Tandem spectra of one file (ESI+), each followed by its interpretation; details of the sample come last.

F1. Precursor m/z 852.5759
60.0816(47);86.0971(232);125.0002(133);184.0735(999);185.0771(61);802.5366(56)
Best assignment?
The ion is C47H83NO10P+. (p = 0.98). RT 216 s.
Peak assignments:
- 802.5366 = C46H77NO8P+ loss of CH6O2
- 184.0735 = C5H15NO4P+
- 125.0002 = C2H6O4P+
- 86.0971 = C5H12N+
- 60.0816 = C3H10N+

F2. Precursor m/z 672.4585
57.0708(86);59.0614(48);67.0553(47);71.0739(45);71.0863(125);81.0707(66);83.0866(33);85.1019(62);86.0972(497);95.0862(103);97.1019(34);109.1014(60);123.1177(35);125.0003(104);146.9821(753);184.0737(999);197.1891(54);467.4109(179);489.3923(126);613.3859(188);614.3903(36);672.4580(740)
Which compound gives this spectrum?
The ion is C34H68NNaO8P+. Class: Glycerophospholipids. (p = 0.96). RT 269 s.
Peak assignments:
- 672.4580 = precursor
- 613.3859 = C31H59NaO8P+ loss of C3H9N
- 489.3923 = C29H54NaO4+
- 146.9821 = C2H5NaO4P+
- 109.1014 = C8H13+
- 95.0862 = C7H11+
- 86.0972 = C5H12N+
- 85.1019 = C6H13+
- 81.0707 = C6H9+
- 71.0863 = C5H11+
- 67.0553 = C5H7+
- 57.0708 = C4H9+

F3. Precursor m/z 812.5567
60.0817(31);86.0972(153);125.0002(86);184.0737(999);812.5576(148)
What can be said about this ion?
No confident match or formula. RT 324 s.

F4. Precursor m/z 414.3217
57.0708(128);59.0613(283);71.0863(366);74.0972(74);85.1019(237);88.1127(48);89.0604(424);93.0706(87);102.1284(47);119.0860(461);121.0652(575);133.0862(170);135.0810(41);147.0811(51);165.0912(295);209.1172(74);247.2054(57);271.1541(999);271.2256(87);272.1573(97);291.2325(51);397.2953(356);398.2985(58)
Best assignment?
The ion is C23H44NO5+. (p = 1.00). RT 86 s.
Peak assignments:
- 397.2953 = C23H41O5+ loss of NH3
- 271.1541 = C14H23O5+
- 209.1172 = C12H17O3+
- 165.0912 = C10H13O2+
- 147.0811 = C10H11O+
- 135.0810 = C9H11O+
- 121.0652 = C8H9O+
- 119.0860 = C9H11+
- 93.0706 = C7H9+
- 85.1019 = C6H13+
- 71.0863 = C5H11+
- 57.0708 = C4H9+

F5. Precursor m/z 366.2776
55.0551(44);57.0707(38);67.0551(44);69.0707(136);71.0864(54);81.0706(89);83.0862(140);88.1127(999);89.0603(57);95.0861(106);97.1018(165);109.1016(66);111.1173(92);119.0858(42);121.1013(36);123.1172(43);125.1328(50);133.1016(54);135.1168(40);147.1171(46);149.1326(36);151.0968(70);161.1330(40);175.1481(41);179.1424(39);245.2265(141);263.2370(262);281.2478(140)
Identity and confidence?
The ion is C19H41ClNO3+. This ion alone may not settle the call. (p = 0.92). RT 147 s.
Peak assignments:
- 175.1481 = C13H19+
- 147.1171 = C11H15+
- 133.1016 = C10H13+
- 125.1328 = C9H17+
- 123.1172 = C9H15+
- 119.0858 = C9H11+
- 111.1173 = C8H15+
- 109.1016 = C8H13+
- 97.1018 = C7H13+
- 95.0861 = C7H11+
- 83.0862 = C6H11+
- 81.0706 = C6H9+
- 71.0864 = C5H11+
- 69.0707 = C5H9+
- 67.0551 = C5H7+
- 55.0551 = C4H7+

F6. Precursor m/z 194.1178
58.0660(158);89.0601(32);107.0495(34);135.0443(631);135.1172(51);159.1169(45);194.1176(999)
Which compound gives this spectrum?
The ion is C11H16NO2+. (p = 1.00). RT 7 s.
Peak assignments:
- 194.1176 = precursor
- 135.1172 = C10H15+ loss of CHNO2
- 135.0443 = C8H7O2+ loss of C3H9N
- 107.0495 = C7H7O+ loss of C4H9NO
- 58.0660 = C3H8N+
Possible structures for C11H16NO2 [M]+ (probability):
- (4-carboxyphenyl)methyl-trimethylazanium, C[N+](C)(C)Cc1ccc(C(=O)O)cc1: 0.30
- other: 0.70

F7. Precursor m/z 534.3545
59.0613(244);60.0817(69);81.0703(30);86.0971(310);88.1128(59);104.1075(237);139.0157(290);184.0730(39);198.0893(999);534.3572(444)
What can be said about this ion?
C27H53NO7P+; most likely C27H53NO7P as [M]+. No structure assigned. Class: Glycerophospholipids. (p = 0.94). RT 81 s.
Peak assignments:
- 534.3572 = precursor
- 198.0893 = C6H17NO4P+
- 139.0157 = C3H8O4P+
- 104.1075 = C5H14NO+
- 88.1128 = C5H14N+
- 86.0971 = C5H12N+
- 60.0817 = C3H10N+
Possible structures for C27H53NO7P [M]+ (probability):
- CCCCCC=CCC=CCCCCCCCC(=O)OCC(O)COP(=O)(OC)OCC[N+](C)(C)C (in silico): 0.16
- CCCCCC=CCC=CCCCCCCCC(=O)OC(CO)COP(=O)(OC)OCC[N+](C)(C)C (in silico): 0.04
- other: 0.80

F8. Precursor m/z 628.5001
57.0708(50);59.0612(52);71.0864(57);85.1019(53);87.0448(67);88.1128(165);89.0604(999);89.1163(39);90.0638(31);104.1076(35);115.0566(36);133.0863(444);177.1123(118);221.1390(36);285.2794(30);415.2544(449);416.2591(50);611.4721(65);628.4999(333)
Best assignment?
Tentative composition C32H70NO10+. (p = 0.64). RT 126 s.
Peak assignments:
- 628.4999 = precursor
- 611.4721 = C32H67O10+ loss of NH3
- 415.2544 = C18H39O10+
- 177.1123 = C8H17O4+
- 133.0863 = C6H13O3+
- 89.0604 = C4H9O2+
- 87.0448 = C4H7O2+
- 85.1019 = C6H13+
- 71.0864 = C5H11+
- 57.0708 = C4H9+

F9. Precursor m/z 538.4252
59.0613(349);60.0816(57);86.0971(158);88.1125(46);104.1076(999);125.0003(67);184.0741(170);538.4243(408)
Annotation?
The ion is C28H61NO6P+. (p = 1.00). RT 221 s.
Peak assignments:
- 538.4243 = precursor
- 184.0741 = C5H15NO4P+
- 125.0003 = C2H6O4P+
- 104.1076 = C5H14NO+
- 88.1125 = C5H14N+
- 86.0971 = C5H12N+
- 60.0816 = C3H10N+

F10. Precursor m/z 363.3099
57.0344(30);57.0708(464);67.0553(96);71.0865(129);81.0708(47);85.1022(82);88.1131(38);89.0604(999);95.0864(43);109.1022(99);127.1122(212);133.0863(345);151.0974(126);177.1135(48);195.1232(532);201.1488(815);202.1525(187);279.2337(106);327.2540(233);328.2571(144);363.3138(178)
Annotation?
The ion is C20H43O5+. Class: Organooxygen compounds. (p = 0.99). RT 102 s.
Peak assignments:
- 363.3138 = precursor
- 279.2337 = C18H31O2+ loss of C2H12O3
- 195.1232 = C8H19O5+
- 151.0974 = C6H15O4+
- 127.1122 = C8H15O+
- 109.1022 = C8H13+
- 95.0864 = C7H11+
- 85.1022 = C6H13+
- 81.0708 = C6H9+
- 71.0865 = C5H11+
- 67.0553 = C5H7+
- 57.0708 = C4H9+

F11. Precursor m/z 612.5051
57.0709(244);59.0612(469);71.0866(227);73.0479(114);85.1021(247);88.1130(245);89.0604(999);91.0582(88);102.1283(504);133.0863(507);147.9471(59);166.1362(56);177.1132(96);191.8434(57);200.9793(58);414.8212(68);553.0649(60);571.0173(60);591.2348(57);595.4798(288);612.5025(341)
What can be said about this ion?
The ion is C32H70NO9+. Class: Organooxygen compounds. (p = 0.99). RT 193 s.
Peak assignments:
- 612.5025 = precursor
- 595.4798 = C32H67O9+ loss of NH3
- 85.1021 = C6H13+
- 71.0866 = C5H11+
- 57.0709 = C4H9+

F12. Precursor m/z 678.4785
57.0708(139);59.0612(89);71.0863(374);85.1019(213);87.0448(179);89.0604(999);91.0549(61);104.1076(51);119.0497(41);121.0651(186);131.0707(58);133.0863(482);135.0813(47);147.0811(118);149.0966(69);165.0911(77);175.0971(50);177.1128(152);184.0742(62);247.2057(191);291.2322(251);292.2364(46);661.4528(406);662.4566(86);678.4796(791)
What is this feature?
The ion is C35H68NO11+. Class: Phenol ethers. (p = 0.99). RT 75 s.
Peak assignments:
- 678.4796 = precursor
- 661.4528 = C35H65O11+ loss of NH3
- 291.2322 = C19H31O2+
- 247.2057 = C17H27O+
- 177.1128 = C8H17O4+
- 175.0971 = C8H15O4+
- 165.0911 = C10H13O2+
- 149.0966 = C10H13O+
- 147.0811 = C10H11O+
- 135.0813 = C9H11O+
- 133.0863 = C6H13O3+
- 131.0707 = C6H11O3+
- 121.0651 = C8H9O+
- 119.0497 = C8H7O+
- 91.0549 = C7H7+
- 89.0604 = C4H9O2+
- 87.0448 = C4H7O2+
- 85.1019 = C6H13+
- 71.0863 = C5H11+
- 57.0708 = C4H9+

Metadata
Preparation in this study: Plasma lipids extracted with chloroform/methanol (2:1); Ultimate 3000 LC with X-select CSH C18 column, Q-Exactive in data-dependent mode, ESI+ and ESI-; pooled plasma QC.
This injection: run type: pooled QC
Dataset: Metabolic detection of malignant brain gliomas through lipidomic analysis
